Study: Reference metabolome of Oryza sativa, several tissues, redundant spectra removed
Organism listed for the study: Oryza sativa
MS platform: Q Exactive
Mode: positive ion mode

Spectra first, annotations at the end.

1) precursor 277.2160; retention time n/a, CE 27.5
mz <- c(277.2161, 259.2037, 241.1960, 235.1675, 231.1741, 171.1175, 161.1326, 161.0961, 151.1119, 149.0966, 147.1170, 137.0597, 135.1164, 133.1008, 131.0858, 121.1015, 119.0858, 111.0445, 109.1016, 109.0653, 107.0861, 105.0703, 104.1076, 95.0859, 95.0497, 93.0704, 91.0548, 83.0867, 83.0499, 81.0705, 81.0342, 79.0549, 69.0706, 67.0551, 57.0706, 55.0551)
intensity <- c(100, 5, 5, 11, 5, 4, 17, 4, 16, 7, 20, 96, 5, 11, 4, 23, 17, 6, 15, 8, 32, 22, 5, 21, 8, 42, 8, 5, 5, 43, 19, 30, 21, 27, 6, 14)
ann <- c("C18H29O2+ precursor", NA, "C18H25+", NA, "C16H23O+", NA, "C12H17+", "C11H13O+", "C10H15O+", "C10H13O+", "C11H15+", "C8H9O2+", "C10H15+", "C10H13+", "C10H11+", "C9H13+", "C9H11+", "C6H7O2+", "C8H13+", "C7H9O+", "C8H11+", "C8H9+", NA, "C7H11+", "C6H7O+", "C7H9+", "C7H7+", NA, "C5H7O+", "C6H9+", "C5H5O+", "C6H7+", "C5H9+", "C5H7+", "C4H9+", "C4H7+")
2) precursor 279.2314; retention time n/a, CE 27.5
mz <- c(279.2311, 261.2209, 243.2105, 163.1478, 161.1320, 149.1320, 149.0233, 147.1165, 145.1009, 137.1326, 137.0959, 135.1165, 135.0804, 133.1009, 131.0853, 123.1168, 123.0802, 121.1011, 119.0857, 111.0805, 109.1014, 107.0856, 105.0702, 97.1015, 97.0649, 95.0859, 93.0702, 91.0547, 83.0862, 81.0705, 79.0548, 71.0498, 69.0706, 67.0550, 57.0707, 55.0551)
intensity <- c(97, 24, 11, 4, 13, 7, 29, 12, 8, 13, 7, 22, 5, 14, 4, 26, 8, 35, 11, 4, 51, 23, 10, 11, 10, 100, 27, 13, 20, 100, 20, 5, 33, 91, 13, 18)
ann <- c("C18H31O2+ precursor", "C18H29O+", "C18H27+", NA, "C12H17+", "C11H17+", NA, "C11H15+", "C11H13+", "C10H17+", "C9H13O+", "C10H15+", "C9H11O+", "C10H13+", "C10H11+", "C9H15+", "C8H11O+", "C9H13+", "C9H11+", NA, "C8H13+", "C8H11+", "C8H9+", "C7H13+", "C6H9O+", "C7H11+", "C7H9+", "C7H7+", "C6H11+", "C6H9+", "C6H7+", "C4H7O+", "C5H9+", "C5H7+", "C4H9+", "C4H7+")
3) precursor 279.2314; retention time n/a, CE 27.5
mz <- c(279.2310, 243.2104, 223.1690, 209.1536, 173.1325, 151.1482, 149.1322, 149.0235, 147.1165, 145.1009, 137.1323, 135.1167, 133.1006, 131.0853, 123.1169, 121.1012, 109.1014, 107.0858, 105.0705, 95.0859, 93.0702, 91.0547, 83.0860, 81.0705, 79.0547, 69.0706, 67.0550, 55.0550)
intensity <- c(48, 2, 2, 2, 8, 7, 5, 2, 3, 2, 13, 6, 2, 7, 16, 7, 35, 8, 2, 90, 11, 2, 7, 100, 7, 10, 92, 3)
ann <- c("C18H31O2+ precursor", NA, NA, NA, NA, "C11H19+", "C11H17+", NA, NA, NA, "C10H17+", "C10H15+", NA, "C10H11+", "C9H15+", "C9H13+", "C8H13+", "C8H11+", NA, "C7H11+", "C7H9+", NA, "C6H11+", "C6H9+", "C6H7+", "C5H9+", "C5H7+", NA)
4) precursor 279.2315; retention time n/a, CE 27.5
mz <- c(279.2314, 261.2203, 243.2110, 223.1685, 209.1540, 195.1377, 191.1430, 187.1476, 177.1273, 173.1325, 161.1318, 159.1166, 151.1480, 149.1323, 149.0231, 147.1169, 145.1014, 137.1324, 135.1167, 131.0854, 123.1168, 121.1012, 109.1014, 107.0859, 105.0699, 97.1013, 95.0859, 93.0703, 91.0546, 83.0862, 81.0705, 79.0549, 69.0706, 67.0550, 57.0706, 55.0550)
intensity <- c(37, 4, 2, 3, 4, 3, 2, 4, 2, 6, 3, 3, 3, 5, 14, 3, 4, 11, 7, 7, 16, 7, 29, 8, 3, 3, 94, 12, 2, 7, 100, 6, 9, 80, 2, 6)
ann <- c("C18H31O2+ precursor", NA, NA, NA, "C13H21O2+", NA, NA, NA, NA, NA, NA, NA, NA, "C11H17+", NA, NA, "C11H13+", "C10H17+", "C10H15+", "C10H11+", "C9H15+", "C9H13+", "C8H13+", "C8H11+", NA, NA, "C7H11+", "C7H9+", NA, "C6H11+", "C6H9+", "C6H7+", "C5H9+", "C5H7+", NA, "C4H7+")
5) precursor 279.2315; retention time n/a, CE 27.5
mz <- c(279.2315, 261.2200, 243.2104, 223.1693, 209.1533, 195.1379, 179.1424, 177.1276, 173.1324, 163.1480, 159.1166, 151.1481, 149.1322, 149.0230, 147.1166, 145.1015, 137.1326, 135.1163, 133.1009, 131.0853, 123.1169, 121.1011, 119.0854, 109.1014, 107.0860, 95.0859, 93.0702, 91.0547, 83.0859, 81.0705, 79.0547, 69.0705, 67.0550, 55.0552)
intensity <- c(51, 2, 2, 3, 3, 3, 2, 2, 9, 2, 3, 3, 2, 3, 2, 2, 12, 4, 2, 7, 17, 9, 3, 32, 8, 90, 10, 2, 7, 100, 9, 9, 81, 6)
ann <- c("C18H31O2+ precursor", NA, NA, NA, NA, NA, NA, NA, NA, NA, NA, NA, NA, NA, NA, NA, "C10H17+", NA, NA, "C10H11+", "C9H15+", "C9H13+", NA, "C8H13+", "C8H11+", "C7H11+", "C7H9+", NA, "C6H11+", "C6H9+", "C6H7+", "C5H9+", "C5H7+", "C4H7+")
6) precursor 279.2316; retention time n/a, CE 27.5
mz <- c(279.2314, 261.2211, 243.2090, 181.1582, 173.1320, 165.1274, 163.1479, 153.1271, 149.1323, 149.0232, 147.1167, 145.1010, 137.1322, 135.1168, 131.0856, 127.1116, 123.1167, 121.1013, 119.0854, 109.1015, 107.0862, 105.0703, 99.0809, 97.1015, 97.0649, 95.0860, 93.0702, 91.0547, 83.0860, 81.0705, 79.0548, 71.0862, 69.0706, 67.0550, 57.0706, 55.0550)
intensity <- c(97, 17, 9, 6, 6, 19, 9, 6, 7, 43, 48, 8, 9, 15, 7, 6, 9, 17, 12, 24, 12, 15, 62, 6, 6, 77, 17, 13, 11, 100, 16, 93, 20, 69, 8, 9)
ann <- c("C18H31O2+ precursor", "C18H29O+", NA, "C12H21O+", NA, "C11H17O+", "C12H19+", "C10H17O+", "C11H17+", NA, "C11H15+", "C11H13+", "C10H17+", "C10H15+", "C10H11+", "C8H15O+", "C9H15+", "C9H13+", "C9H11+", "C8H13+", "C8H11+", "C8H9+", "C6H11O+", "C7H13+", "C6H9O+", "C7H11+", "C7H9+", "C7H7+", "C6H11+", "C6H9+", "C6H7+", "C5H11+", "C5H9+", "C5H7+", "C4H9+", "C4H7+")
7) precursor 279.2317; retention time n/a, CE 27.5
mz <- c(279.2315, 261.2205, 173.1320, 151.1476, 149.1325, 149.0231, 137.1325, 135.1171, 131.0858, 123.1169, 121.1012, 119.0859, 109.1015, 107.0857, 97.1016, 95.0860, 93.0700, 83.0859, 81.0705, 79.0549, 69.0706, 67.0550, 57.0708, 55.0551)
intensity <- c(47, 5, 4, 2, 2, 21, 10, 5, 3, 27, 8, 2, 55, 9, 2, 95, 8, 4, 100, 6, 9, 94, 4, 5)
ann <- c("C18H31O2+ precursor", "C18H29O+", NA, NA, NA, NA, "C10H17+", "C10H15+", NA, "C9H15+", "C9H13+", NA, "C8H13+", "C8H11+", NA, "C7H11+", "C7H9+", "C6H11+", "C6H9+", "C6H7+", "C5H9+", "C5H7+", NA, "C4H7+")
8) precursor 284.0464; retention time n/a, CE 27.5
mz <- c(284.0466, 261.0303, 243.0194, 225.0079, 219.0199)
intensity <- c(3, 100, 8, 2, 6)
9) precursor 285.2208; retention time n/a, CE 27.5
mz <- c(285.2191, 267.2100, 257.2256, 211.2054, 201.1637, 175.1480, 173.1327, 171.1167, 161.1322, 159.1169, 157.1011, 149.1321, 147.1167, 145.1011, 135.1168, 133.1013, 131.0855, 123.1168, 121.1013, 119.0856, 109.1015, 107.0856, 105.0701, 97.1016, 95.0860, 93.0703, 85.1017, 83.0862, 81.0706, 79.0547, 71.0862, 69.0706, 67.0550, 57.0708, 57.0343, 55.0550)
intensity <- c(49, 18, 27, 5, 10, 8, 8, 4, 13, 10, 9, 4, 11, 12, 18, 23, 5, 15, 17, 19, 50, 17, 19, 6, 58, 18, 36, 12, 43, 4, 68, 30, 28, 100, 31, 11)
ann <- c("C20H29O+ precursor", "C20H27+", "C19H29+", NA, "C15H21+", "C13H19+", "C13H17+", "C13H15+", "C12H17+", "C12H15+", "C12H13+", "C11H17+", "C11H15+", "C11H13+", "C10H15+", "C10H13+", "C10H11+", "C9H15+", "C9H13+", "C9H11+", "C8H13+", "C8H11+", "C8H9+", "C7H13+", "C7H11+", "C7H9+", "C6H13+", "C6H11+", "C6H9+", "C6H7+", "C5H11+", "C5H9+", "C5H7+", "C4H9+", "C3H5O+", "C4H7+")
10) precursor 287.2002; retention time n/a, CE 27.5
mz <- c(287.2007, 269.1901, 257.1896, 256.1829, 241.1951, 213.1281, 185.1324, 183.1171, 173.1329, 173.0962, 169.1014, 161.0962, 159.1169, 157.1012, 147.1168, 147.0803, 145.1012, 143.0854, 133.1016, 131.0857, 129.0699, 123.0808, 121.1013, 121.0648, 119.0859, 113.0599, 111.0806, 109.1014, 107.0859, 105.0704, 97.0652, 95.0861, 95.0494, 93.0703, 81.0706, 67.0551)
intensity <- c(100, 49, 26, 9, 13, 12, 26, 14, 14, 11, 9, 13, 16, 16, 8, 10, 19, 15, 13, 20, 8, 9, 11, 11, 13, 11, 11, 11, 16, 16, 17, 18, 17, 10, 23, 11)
ann <- c("C19H27O2+ precursor", "C19H25O+", "C18H25O+", "C18H24O+•", "C18H25+", "C15H17O+", "C14H17+", "C14H15+", "C13H17+", "C12H13O+", "C13H13+", "C11H13O+", "C12H15+", "C12H13+", "C11H15+", "C10H11O+", "C11H13+", "C11H11+", "C10H13+", "C10H11+", "C10H9+", "C8H11O+", "C9H13+", "C8H9O+", "C9H11+", "C6H9O2+", "C7H11O+", "C8H13+", "C8H11+", "C8H9+", "C6H9O+", "C7H11+", "C6H7O+", "C7H9+", "C6H9+", "C5H7+")
11) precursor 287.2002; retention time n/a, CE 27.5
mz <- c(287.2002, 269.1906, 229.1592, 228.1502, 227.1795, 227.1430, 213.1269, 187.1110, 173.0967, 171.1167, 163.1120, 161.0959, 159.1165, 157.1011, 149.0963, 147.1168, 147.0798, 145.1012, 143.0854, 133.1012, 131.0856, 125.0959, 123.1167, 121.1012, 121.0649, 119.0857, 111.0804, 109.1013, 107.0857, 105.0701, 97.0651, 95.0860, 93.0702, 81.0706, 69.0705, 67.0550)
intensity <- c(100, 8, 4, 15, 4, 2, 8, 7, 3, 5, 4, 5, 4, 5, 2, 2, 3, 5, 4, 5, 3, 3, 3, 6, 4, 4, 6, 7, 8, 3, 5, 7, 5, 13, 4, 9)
ann <- c("C19H27O2+ precursor", "C19H25O+", "C16H21O+", "C16H20O+•", "C17H23+", "C16H19O+", "C15H17O+", "C13H15O+", "C12H13O+", "C13H15+", "C11H15O+", "C11H13O+", "C12H15+", "C12H13+", "C10H13O+", "C11H15+", "C10H11O+", "C11H13+", "C11H11+", "C10H13+", "C10H11+", "C8H13O+", "C9H15+", "C9H13+", "C8H9O+", "C9H11+", "C7H11O+", "C8H13+", "C8H11+", "C8H9+", "C6H9O+", "C7H11+", "C7H9+", "C6H9+", "C5H9+", "C5H7+")
12) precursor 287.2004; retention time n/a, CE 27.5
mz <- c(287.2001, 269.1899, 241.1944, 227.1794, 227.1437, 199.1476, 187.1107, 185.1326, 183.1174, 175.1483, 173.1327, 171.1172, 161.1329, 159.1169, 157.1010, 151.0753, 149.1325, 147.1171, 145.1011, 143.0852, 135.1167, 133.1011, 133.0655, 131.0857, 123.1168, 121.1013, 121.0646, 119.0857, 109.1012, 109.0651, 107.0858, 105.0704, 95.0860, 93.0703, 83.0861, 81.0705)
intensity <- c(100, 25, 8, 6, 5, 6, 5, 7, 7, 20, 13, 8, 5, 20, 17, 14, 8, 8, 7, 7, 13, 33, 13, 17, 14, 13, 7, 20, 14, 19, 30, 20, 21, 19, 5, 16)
ann <- c("C19H27O2+ precursor", "C19H25O+", "C18H25+", "C17H23+", "C16H19O+", "C15H19+", NA, "C14H17+", "C14H15+", "C13H19+", "C13H17+", "C13H15+", "C12H17+", "C12H15+", "C12H13+", "C9H11O2+", "C11H17+", "C11H15+", "C11H13+", "C11H11+", "C10H15+", "C10H13+", "C9H9O+", "C10H11+", "C9H15+", "C9H13+", "C8H9O+", "C9H11+", "C8H13+", "C7H9O+", "C8H11+", "C8H9+", "C7H11+", "C7H9+", "C6H11+", "C6H9+")
13) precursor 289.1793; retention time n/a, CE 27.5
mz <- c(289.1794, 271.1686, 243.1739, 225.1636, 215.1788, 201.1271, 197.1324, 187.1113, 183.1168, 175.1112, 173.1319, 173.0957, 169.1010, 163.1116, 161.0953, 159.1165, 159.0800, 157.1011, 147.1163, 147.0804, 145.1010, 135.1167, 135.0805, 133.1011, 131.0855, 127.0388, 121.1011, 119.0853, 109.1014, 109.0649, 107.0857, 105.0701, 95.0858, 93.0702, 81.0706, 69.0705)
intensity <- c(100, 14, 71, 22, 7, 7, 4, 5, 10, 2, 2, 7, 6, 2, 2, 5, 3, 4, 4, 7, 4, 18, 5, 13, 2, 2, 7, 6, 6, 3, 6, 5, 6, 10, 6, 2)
ann <- c("C18H25O3+ precursor", "C18H23O2+", "C17H23O+", "C17H21+", "C16H23+", "C14H17O+", "C15H17+", "C13H15O+", "C14H15+", NA, NA, "C12H13O+", "C13H13+", NA, NA, "C12H15+", "C11H11O+", "C12H13+", "C11H15+", "C10H11O+", "C11H13+", "C10H15+", "C9H11O+", "C10H13+", NA, NA, "C9H13+", "C9H11+", "C8H13+", "C7H9O+", "C8H11+", "C8H9+", "C7H11+", "C7H9+", "C6H9+", NA)
14) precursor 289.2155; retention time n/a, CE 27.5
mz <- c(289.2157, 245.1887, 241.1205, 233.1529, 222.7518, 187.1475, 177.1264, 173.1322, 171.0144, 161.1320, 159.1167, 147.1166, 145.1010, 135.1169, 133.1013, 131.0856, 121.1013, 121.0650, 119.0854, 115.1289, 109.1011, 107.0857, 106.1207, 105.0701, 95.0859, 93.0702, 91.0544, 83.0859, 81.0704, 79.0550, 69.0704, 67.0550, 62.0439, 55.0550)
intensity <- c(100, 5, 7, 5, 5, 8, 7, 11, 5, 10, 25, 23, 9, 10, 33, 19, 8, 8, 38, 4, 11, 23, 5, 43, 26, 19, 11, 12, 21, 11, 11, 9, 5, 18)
ann <- c("C19H29O2+ precursor", NA, NA, "C15H21O2+", NA, "C14H19+", NA, "C13H17+", NA, "C12H17+", "C12H15+", "C11H15+", "C11H13+", "C10H15+", "C10H13+", "C10H11+", "C9H13+", "C8H9O+", "C9H11+", NA, "C8H13+", "C8H11+", NA, "C8H9+", "C7H11+", "C7H9+", "C7H7+", "C6H11+", "C6H9+", "C6H7+", "C5H9+", "C5H7+", NA, "C4H7+")
15) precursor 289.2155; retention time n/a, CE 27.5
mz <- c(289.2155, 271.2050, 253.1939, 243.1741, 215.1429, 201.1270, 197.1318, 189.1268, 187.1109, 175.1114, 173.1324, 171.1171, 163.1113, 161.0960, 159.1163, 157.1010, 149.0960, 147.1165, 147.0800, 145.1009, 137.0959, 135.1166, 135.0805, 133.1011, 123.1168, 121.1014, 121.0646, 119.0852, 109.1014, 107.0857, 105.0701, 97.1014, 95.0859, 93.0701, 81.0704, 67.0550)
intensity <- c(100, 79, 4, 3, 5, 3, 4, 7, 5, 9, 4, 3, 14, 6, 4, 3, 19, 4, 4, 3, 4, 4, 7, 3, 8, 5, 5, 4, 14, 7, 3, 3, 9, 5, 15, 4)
ann <- c("C19H29O2+ precursor", "C19H27O+", NA, "C17H23O+", "C15H19O+", NA, NA, "C13H17O+", "C13H15O+", "C12H15O+", "C13H17+", "C13H15+", "C11H15O+", "C11H13O+", "C12H15+", NA, "C10H13O+", "C11H15+", "C10H11O+", NA, "C9H13O+", "C10H15+", "C9H11O+", NA, "C9H15+", "C9H13+", "C8H9O+", "C9H11+", "C8H13+", "C8H11+", "C8H9+", NA, "C7H11+", "C7H9+", "C6H9+", "C5H7+")
16) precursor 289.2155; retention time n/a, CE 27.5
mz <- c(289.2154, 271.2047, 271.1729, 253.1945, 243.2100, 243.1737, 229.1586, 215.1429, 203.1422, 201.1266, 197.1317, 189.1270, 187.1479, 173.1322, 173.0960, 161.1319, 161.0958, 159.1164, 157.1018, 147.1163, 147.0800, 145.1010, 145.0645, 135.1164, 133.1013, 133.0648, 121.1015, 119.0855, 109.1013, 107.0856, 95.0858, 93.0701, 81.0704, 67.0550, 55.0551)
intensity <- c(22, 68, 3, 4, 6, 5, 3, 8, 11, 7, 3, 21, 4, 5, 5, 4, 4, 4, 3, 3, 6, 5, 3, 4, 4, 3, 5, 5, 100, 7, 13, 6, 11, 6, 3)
ann <- c("C19H29O2+ precursor", "C19H27O+", NA, NA, "C18H27+", "C17H23O+", NA, "C15H19O+", "C14H19O+", "C14H17O+", NA, "C13H17O+", "C14H19+", "C13H17+", "C12H13O+", NA, NA, NA, NA, NA, "C10H11O+", "C11H13+", NA, NA, NA, NA, "C9H13+", "C9H11+", "C8H13+", "C8H11+", "C7H11+", "C7H9+", "C6H9+", "C5H7+", NA)
17) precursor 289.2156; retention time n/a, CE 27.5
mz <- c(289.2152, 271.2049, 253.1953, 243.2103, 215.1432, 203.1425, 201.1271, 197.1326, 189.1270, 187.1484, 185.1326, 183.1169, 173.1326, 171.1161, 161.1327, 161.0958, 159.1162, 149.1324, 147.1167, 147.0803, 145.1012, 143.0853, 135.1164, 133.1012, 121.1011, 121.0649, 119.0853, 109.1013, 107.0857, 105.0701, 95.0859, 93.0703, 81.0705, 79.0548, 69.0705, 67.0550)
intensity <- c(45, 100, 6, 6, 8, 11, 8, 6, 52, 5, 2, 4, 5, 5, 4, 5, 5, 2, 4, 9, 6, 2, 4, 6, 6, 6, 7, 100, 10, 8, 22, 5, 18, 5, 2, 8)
ann <- c("C19H29O2+ precursor", "C19H27O+", "C19H25+", "C18H27+", "C15H19O+", "C14H19O+", "C14H17O+", NA, "C13H17O+", "C14H19+", NA, NA, "C13H17+", "C13H15+", "C12H17+", "C11H13O+", "C12H15+", NA, NA, "C10H11O+", "C11H13+", NA, "C10H15+", "C10H13+", "C9H13+", "C8H9O+", "C9H11+", "C8H13+", "C8H11+", "C8H9+", "C7H11+", "C7H9+", "C6H9+", "C6H7+", NA, "C5H7+")
18) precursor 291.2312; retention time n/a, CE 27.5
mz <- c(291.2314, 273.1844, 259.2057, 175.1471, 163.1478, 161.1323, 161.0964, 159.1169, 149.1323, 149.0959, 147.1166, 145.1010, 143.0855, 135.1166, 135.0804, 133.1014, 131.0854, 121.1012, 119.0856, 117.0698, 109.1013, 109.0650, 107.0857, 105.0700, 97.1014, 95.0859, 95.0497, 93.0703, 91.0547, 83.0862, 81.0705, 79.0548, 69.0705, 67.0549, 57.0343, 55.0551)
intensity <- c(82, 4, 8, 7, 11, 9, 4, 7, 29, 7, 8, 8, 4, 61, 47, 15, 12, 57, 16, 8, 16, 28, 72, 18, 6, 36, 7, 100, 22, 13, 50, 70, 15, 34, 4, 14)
ann <- c("C19H31O2+ precursor", NA, "C18H27O+", NA, "C12H19+", "C12H17+", "C11H13O+", "C12H15+", "C11H17+", "C10H13O+", "C11H15+", "C11H13+", "C11H11+", "C10H15+", "C9H11O+", "C10H13+", "C10H11+", "C9H13+", "C9H11+", "C9H9+", "C8H13+", "C7H9O+", "C8H11+", "C8H9+", "C7H13+", "C7H11+", "C6H7O+", "C7H9+", "C7H7+", "C6H11+", "C6H9+", "C6H7+", "C5H9+", "C5H7+", NA, "C4H7+")

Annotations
1 (277.2160): The ion is C18H29O2+. Class: Fatty Acyls. Estimated probability 1.00.
2 (279.2314): The ion is C18H31O2+. Class: Fatty Acyls. Estimated probability 1.00.
3 (279.2314): The ion is C18H31O2+. Class: Fatty Acyls.
4 (279.2315): The ion is C18H31O2+. Class: Fatty Acyls. Estimated probability 1.00.
5 (279.2315): The ion is C18H31O2+. Class: Fatty Acyls. Estimated probability 1.00.
6 (279.2316): The ion is C18H31O2+.
7 (279.2317): The ion is C18H31O2+. Class: Fatty Acyls. Estimated probability 1.00.
8 (284.0464): Unknown.
9 (285.2208): The ion is C20H29O+. Estimated probability 1.00.
10 (287.2002): The ion is C19H27O2+. Estimated probability 0.99.
11 (287.2002): The ion is C19H27O2+. Estimated probability 0.99.
Ranked candidates for C19H26O2 [M+H]+: CC12CCC(O)CC1=CCC1=C2CCC2(C)C(=O)CCC12 (18%) | other (82%)
12 (287.2004): The ion is C19H27O2+. Estimated probability 1.00.
13 (289.1793): The ion is C18H25O3+. Estimated probability 0.99.
14 (289.2155): The ion is C19H29O2+.
15 (289.2155): The ion is C19H29O2+. Estimated probability 1.00.
16 (289.2155): The ion is C19H29O2+. Estimated probability 1.00.
17 (289.2156): The ion is C19H29O2+.
18 (291.2312): The ion is C19H31O2+.
